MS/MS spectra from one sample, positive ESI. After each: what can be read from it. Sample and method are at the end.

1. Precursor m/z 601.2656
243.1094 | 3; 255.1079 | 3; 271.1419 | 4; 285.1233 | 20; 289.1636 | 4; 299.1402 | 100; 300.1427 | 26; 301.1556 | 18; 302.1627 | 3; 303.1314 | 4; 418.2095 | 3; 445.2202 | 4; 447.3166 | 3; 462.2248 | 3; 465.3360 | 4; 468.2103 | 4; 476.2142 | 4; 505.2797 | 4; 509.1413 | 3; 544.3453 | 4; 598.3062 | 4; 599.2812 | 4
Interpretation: Likely formula C33H36N4O7 ([M+H]+, ion C33H37N4O7+). Estimated probability 0.92. Retention time: 331 s.
Annotated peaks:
285.1233: C16H17N2O3+
289.1636: C14H25O6+
299.1402: C20H17N3+•
301.1556: C20H19N3+•
468.2103: C25H30N3O6+ (C8H7NO lost)

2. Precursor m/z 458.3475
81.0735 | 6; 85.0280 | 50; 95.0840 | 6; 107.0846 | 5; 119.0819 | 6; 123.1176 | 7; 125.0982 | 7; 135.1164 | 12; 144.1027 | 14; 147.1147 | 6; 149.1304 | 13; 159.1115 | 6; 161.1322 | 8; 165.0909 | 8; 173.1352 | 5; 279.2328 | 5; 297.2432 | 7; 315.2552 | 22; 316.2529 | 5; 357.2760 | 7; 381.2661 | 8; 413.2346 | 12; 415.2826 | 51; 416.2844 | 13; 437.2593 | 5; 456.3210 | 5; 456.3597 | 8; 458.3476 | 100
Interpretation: Lipid: CAR 18:1;O2 (C25H47NO6, [M+H]+). The places of the oxygens and of any double bond are not determined. Retention time: 359 s.
Annotated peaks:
85.0280: C4H5O2+
107.0846: C8H11+
135.1164: C10H15+
161.1322: C12H17+
165.0909: C10H13O2+
458.3476: C25H48NO6+ precursor

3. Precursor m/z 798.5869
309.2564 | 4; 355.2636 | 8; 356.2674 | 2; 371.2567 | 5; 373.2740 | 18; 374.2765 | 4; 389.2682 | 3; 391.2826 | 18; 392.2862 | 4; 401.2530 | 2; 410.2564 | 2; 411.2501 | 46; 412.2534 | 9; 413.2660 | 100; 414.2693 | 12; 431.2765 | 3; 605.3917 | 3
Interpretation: Ion formula C48H80NO8+; adduct and structure open. Another ion of the same compound would help confirm this. Estimated probability 0.94. Retention time: 364 s.
Annotated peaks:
309.2564: C23H33+
371.2567: C24H35O3+
373.2740: C24H37O3+
391.2826: C24H39O4+
411.2501: C26H35O4+
413.2660: C26H37O4+

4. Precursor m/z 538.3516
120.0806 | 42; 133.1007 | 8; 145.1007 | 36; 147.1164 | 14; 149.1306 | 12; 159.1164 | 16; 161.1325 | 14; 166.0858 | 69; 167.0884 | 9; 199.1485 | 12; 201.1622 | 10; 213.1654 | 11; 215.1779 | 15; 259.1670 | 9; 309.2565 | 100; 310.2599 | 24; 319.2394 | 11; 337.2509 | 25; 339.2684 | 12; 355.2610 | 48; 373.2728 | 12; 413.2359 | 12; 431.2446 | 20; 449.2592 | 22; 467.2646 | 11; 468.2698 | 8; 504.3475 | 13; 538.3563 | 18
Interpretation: Likely formula C33H47NO5 ([M+H]+, ion C33H48NO5+). Likely class: Steroids and steroid derivatives. Estimated probability 0.91. Retention time: 379 s.
Annotated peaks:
120.0806: C8H10N+
133.1007: C10H13+
145.1007: C11H13+
147.1164: C11H15+
159.1164: C12H15+
161.1325: C12H17+
166.0858: C9H12NO2+
199.1485: C15H19+
201.1622: C15H21+
215.1779: C16H23+
309.2565: C23H33+
337.2509: C24H33O+
339.2684: C24H35O+ (C9H13NO4 lost)
355.2610: C24H35O2+ (C9H13NO3 lost)
373.2728: C24H37O3+ (C9H11NO2 lost)
467.2646: C28H37NO5+•
538.3563: C33H48NO5+ precursor
Ranked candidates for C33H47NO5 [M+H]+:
CC(CCC(=O)NC(Cc1ccccc1)C(=O)O)C1CCC2C3CCC4CC(O)CCC4(C)C3CC(=O)C12C (in silico): 0.18
none of these: 0.82

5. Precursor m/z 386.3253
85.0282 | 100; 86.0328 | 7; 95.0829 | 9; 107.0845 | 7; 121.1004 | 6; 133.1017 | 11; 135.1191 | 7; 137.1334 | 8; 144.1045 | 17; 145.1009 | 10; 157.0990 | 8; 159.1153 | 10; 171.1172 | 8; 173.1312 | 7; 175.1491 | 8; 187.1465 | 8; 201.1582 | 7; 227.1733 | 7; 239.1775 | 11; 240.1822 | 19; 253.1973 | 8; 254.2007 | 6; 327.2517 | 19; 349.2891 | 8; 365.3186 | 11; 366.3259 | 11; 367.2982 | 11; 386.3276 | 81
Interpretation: Ion formula C22H44NO4+; adduct and structure open. Estimated probability 0.95. Retention time: 389 s.
Annotated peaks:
85.0282: C4H5O2+
107.0845: C8H11+
121.1004: C9H13+
133.1017: C10H13+
145.1009: C11H13+
171.1172: C13H15+
173.1312: C13H17+
327.2517: C19H35O4+ (C3H9N lost)
386.3276: C22H44NO4+ precursor

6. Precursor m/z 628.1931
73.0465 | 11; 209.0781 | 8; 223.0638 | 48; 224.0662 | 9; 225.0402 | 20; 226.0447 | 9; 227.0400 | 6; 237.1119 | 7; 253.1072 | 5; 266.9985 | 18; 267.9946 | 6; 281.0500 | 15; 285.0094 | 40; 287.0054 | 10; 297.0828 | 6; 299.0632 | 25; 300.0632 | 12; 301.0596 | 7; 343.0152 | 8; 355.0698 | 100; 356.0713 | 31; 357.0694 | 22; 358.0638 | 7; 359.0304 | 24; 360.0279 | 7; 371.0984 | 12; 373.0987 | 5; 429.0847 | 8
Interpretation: Unassigned. Retention time: 552 s.

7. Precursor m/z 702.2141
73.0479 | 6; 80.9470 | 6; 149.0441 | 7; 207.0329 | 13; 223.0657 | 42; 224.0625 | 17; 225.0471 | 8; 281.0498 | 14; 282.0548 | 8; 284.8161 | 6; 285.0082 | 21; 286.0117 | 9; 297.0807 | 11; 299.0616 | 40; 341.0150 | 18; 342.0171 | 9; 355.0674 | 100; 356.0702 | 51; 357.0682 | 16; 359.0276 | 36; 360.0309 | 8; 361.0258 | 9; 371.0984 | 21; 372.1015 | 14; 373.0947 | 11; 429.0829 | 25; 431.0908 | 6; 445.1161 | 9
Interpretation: Unknown. Retention time: 581 s.

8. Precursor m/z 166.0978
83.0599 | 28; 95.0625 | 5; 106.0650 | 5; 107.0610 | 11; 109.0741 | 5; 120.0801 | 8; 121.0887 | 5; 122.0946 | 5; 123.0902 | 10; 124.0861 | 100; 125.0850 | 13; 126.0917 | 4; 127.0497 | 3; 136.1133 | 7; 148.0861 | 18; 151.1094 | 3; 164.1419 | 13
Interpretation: Likely formula C8H11N3O ([M+H]+, ion C8H12N3O+). Estimated probability 0.95. Retention time: 730 s.
Annotated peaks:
83.0599: C4H7N2+ (C4H5NO lost)
106.0650: C7H8N+ (CH4N2O lost)
107.0610: C6H7N2+ (C2H5NO lost)
124.0861: C6H10N3+ (C2H2O lost)
148.0861: C8H10N3+ (H2O lost)

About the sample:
Organism: Acinonyx jubatus
Instrument: maXis
Preparation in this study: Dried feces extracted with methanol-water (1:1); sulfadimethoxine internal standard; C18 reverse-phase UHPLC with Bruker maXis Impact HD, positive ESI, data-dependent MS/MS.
Health: healthy
Method: C18 positive ESI maXis
Time: revert
Material: feces
Data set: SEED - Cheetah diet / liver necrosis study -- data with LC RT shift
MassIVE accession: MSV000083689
